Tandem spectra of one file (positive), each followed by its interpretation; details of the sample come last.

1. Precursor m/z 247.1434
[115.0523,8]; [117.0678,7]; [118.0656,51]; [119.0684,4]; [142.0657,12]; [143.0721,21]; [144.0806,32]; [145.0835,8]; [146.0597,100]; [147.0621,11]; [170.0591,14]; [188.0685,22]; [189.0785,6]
The ion is C14H19N2O2+. Class: Carboxylic acids and derivatives. Eluted at 1.3 min.
Peak assignments: m/z 118.0656 C8H8N+ loss of C6H11NO2; m/z 142.0657 C10H8N+ loss of C4H11NO2; m/z 143.0721 C10H9N+•; m/z 144.0806 C10H10N+ loss of C4H9NO2; m/z 146.0597 C9H8NO+ loss of C5H11NO; m/z 170.0591 C11H8NO+ loss of C3H11NO

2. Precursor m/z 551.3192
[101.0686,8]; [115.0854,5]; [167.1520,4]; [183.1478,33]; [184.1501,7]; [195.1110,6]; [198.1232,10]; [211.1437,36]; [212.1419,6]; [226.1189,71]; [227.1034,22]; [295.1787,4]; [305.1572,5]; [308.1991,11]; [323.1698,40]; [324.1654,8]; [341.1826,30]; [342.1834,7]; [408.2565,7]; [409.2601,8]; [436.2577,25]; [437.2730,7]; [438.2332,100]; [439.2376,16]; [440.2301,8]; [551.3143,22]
Likely formula C26H42N6O7 ([M+H]+, ion C26H43N6O7+). Class: Polypeptides. Eluted at 2.4 min.
Ranked candidates for C26H42N6O7 [M+H]+: CCC(C)C(N)C(=O)N1CCCC1C(=O)N1CCCC1C(=O)NC(CCC(N)=O)C(=O)N1CCCC1C(=O)O (in silico) 8%; CC(C)CC(N)C(=O)N1CCCC1C(=O)N1CCCC1C(=O)NC(CCC(N)=O)C(=O)N1CCCC1C(=O)O (in silico) 4%; none of these 88%
Peak assignments: m/z 115.0854 C5H11N2O+; m/z 198.1232 C9H16N3O2+; m/z 211.1437 C11H19N2O2+; m/z 227.1034 C11H11N6+; m/z 323.1698 C15H23N4O4+; m/z 324.1654 C14H22N5O4+; m/z 409.2601 C24H33N4O2+ loss of C2H10N2O5; m/z 436.2577 C24H32N6O2+•; m/z 438.2332 C20H32N5O6+ loss of C6H11NO; m/z 551.3143 precursor

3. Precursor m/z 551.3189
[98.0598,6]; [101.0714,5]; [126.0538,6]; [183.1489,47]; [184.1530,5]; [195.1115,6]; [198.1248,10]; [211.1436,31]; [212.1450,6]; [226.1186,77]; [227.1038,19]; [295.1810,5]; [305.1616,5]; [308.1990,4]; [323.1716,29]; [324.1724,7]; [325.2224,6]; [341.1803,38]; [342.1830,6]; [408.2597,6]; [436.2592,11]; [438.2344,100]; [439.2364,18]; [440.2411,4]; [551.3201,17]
Likely formula C26H42N6O7 ([M+H]+, ion C26H43N6O7+). Class: Polypeptides. Eluted at 2.5 min.
Ranked candidates for C26H42N6O7 [M+H]+: CCC(C)C(N)C(=O)N1CCCC1C(=O)N1CCCC1C(=O)NC(CCC(N)=O)C(=O)N1CCCC1C(=O)O (in silico) 8%; CC(C)CC(N)C(=O)N1CCCC1C(=O)N1CCCC1C(=O)NC(CCC(N)=O)C(=O)N1CCCC1C(=O)O (in silico) 4%; none of these 88%
Peak assignments: m/z 98.0598 C5H8NO+; m/z 101.0714 C4H9N2O+; m/z 126.0538 C6H8NO2+; m/z 183.1489 C10H19N2O+; m/z 195.1115 C10H15N2O2+; m/z 211.1436 C11H19N2O2+; m/z 227.1038 C11H11N6+; m/z 323.1716 C15H23N4O4+; m/z 341.1803 C15H25N4O5+; m/z 408.2597 C20H34N5O4+ loss of C6H9NO3; m/z 438.2344 C20H32N5O6+ loss of C6H11NO; m/z 551.3201 precursor

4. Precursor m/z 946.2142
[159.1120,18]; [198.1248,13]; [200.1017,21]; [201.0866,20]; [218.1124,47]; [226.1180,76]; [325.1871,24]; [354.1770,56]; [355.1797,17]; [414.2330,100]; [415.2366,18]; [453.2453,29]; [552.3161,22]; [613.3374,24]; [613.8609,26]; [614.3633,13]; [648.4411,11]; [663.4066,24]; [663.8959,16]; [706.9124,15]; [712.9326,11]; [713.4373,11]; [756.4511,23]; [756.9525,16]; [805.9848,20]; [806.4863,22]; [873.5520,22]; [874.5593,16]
Unknown. Eluted at 3.7 min.

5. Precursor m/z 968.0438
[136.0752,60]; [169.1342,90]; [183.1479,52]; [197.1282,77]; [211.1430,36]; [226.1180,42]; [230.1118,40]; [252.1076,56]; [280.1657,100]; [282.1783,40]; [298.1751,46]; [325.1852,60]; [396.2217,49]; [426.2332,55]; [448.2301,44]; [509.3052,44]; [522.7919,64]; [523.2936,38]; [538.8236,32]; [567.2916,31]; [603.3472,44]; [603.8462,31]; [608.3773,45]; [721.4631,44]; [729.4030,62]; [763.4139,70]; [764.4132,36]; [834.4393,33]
No confident match or formula. Eluted at 4.4 min.

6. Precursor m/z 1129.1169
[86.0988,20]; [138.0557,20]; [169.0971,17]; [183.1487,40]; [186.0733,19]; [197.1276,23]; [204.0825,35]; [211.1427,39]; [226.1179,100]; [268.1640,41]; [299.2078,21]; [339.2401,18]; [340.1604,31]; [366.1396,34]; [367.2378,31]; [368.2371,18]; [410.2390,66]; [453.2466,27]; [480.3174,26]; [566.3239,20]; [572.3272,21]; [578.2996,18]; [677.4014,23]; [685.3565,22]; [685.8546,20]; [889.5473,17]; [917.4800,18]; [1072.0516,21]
No confident match or formula. Eluted at 4.7 min.

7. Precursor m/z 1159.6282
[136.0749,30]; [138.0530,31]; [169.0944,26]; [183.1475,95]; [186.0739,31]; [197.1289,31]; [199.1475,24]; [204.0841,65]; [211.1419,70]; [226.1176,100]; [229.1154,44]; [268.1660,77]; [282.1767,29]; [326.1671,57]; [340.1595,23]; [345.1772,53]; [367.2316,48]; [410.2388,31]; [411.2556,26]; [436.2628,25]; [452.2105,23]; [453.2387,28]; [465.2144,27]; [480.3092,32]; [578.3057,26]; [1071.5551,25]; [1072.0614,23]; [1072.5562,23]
No confident match or formula. Eluted at 4.8 min.

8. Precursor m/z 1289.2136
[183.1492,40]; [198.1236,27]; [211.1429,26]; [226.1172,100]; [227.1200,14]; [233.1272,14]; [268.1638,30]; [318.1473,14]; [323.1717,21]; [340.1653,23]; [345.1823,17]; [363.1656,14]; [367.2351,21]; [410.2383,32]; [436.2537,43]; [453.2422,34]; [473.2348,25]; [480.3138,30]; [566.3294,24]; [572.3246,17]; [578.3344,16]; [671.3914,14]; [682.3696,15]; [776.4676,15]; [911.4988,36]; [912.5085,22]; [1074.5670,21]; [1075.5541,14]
No confident match or formula. Eluted at 5.2 min.

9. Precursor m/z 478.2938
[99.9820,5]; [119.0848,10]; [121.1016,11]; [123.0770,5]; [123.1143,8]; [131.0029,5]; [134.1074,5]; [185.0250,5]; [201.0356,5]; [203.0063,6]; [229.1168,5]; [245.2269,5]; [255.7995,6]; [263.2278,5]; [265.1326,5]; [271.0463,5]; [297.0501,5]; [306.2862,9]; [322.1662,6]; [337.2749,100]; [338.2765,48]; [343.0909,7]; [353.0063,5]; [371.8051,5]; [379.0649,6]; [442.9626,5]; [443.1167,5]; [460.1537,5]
Lipid: LPE 18:2 (C23H44NO7P, [M+H]+). The chain is known only by its carbons and double bonds. Eluted at 6.2 min.
Peak assignments: m/z 119.0848 C9H11+; m/z 121.1016 C9H13+

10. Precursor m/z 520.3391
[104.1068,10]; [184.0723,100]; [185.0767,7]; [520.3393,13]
[M+H]+ of LPC 18:2, C26H50NO7P (rule-based lipid annotation). Double-bond position and branching are not determined. Eluted at 6.3 min.
Peak assignments: m/z 104.1068 C5H14NO+; m/z 184.0723 C5H15NO4P+; m/z 520.3393 precursor

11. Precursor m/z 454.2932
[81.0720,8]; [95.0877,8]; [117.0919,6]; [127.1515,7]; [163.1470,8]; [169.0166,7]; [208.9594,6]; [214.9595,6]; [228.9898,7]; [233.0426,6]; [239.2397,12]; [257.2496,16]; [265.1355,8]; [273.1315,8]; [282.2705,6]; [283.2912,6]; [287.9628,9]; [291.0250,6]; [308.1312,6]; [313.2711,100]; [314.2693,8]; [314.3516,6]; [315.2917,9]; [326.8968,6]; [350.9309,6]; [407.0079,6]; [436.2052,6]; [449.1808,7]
[M+H]+ of LPE 16:0, C21H44NO7P (rule-based lipid annotation). Eluted at 6.4 min.
Peak assignments: m/z 163.1470 C12H19+; m/z 314.2693 C18H36NO3+ loss of C3H9O4P

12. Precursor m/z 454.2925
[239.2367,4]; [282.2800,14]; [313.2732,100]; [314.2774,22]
Fragments are those of a lysophosphatidylethanolamine. Mass fits LPE 16:0, C21H44NO7P, as [M+H]+. The spectrum gives chain length, not branching or attachment site. Eluted at 6.5 min.
Peak assignments: m/z 239.2367 C16H31O+; m/z 313.2732 C19H37O3+ loss of C2H8NO4P

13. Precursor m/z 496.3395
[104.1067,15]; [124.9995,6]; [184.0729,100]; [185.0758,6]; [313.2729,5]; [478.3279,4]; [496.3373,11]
[M+H]+ of LPC 16:0, C24H50NO7P (rule-based lipid annotation). The spectrum gives chain length, not branching or attachment site. Eluted at 6.5 min.
Peak assignments: m/z 104.1067 C5H14NO+; m/z 124.9995 C2H6O4P+; m/z 184.0729 C5H15NO4P+; m/z 313.2729 C19H37O3+ loss of C5H14NO4P; m/z 478.3279 C24H49NO6P+ loss of H2O; m/z 496.3373 precursor

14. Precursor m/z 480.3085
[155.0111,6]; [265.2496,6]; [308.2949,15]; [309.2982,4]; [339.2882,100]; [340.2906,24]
LPE 18:1, C23H46NO7P, [M+H]+; lysophosphatidylethanolamine by its class-specific fragments. The chain is known only by its carbons and double bonds. Eluted at 6.6 min.
Peak assignments: m/z 308.2949 C20H38NO+ loss of C3H9O6P; m/z 339.2882 C21H39O3+ loss of C2H8NO4P

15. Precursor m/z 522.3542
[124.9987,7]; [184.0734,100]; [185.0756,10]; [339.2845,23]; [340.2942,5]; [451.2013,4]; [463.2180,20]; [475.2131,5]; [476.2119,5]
lysophosphatidylcholine; LPC 18:1; C26H52NO7P; [M+H]+. Eluted at 6.6 min.
Peak assignments: m/z 124.9987 C2H6O4P+; m/z 184.0734 C5H15NO4P+

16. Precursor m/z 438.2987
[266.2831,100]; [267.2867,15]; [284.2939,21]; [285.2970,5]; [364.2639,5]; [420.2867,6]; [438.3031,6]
[M+H]+ of LPE O-16:1, C21H44NO6P; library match, given at the level the spectrum supports. The chain is known only by its carbons and double bonds. (ether lysophosphatidylethanolamine). Eluted at 6.6 min.
Peak assignments: m/z 266.2831 C18H36N+ loss of C3H9O6P; m/z 284.2939 C18H38NO+ loss of C3H7O5P; m/z 420.2867 C21H43NO5P+ loss of H2O

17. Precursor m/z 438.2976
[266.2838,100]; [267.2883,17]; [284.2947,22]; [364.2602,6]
LPE O-16:1, C21H44NO6P, [M+H]+ (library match). Double-bond position and branching are not determined. Class: ether lysophosphatidylethanolamine. Eluted at 6.7 min.
Peak assignments: m/z 266.2838 C18H36N+ loss of C3H9O6P; m/z 284.2947 C18H38NO+ loss of C3H7O5P; m/z 364.2602 C18H39NO4P+ loss of C3H6O2

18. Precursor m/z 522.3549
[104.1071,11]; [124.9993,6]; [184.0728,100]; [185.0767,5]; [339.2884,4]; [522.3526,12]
Fragments are those of a lysophosphatidylcholine. Mass fits LPC 18:1, C26H52NO7P, as [M+H]+. Double-bond position and branching are not determined. Eluted at 6.7 min.
Peak assignments: m/z 104.1071 C5H14NO+; m/z 124.9993 C2H6O4P+; m/z 184.0728 C5H15NO4P+; m/z 339.2884 C21H39O3+ loss of C5H14NO4P; m/z 522.3526 precursor

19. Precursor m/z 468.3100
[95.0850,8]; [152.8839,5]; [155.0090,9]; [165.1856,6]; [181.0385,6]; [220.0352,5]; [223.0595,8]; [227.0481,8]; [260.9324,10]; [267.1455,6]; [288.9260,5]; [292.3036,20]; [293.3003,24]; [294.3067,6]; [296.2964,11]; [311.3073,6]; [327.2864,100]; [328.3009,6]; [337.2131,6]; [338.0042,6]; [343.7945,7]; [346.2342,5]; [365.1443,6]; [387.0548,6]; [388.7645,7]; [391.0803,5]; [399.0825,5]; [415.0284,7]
Level 3: LPE 17:0 | C22H46NO7P | [M+H]+. Branching and the place of the chain on the backbone are not determined. Eluted at 6.8 min.
Peak assignments: m/z 95.0850 C7H11+; m/z 155.0090 C3H8O5P+; m/z 337.2131 C16H34O5P+ loss of C6H13NO2

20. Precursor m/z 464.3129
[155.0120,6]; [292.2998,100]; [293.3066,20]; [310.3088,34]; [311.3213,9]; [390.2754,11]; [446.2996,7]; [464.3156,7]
Likely formula C23H46NO6P ([M+H]+, ion C23H47NO6P+). Class: Glycerophospholipids. Eluted at 6.8 min.
Ranked candidates for C23H46NO6P [M+H]+: CCCCCC=CCC=CCCCCCCCCNCCOP(=O)(O)OCC(O)CO (in silico) 14%; none of these 86%
Peak assignments: m/z 292.2998 C20H38N+ loss of C3H9O6P; m/z 310.3088 C20H40NO+ loss of C3H7O5P; m/z 390.2754 C20H41NO4P+ loss of C3H6O2; m/z 464.3156 precursor

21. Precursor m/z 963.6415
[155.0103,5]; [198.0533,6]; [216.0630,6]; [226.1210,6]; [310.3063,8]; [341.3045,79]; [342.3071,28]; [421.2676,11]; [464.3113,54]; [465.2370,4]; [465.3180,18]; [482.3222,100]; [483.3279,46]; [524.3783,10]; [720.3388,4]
The ion is C46H97N2O14P2+. Class: Glycerophospholipids. Eluted at 7.1 min.
Peak assignments: m/z 155.0103 C3H8O5P+; m/z 216.0630 C5H15NO6P+; m/z 341.3045 C21H41O3+; m/z 421.2676 C23H37N2O5+; m/z 464.3113 C23H47NO6P+; m/z 482.3222 C23H49NO7P+

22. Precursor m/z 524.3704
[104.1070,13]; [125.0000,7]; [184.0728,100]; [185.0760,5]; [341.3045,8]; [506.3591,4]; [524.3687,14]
Fragments are those of a lysophosphatidylcholine. Mass fits LPC 18:0, C26H54NO7P, as [M+H]+. Eluted at 7.2 min.
Peak assignments: m/z 104.1070 C5H14NO+; m/z 125.0000 C2H6O4P+; m/z 184.0728 C5H15NO4P+; m/z 341.3045 C21H41O3+ loss of C5H14NO4P; m/z 506.3591 C26H53NO6P+ loss of H2O; m/z 524.3687 precursor

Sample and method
Source: Homo sapiens
Acquired on: maXis
Sample: extract: methanol-water (4:1); clinical group: healthy; method: positive ESI, C18 RP-UPLC, maXis Impact, 10 uL injection; material: breast milk
Keywords: breast milk, GNPS, SEED CMI
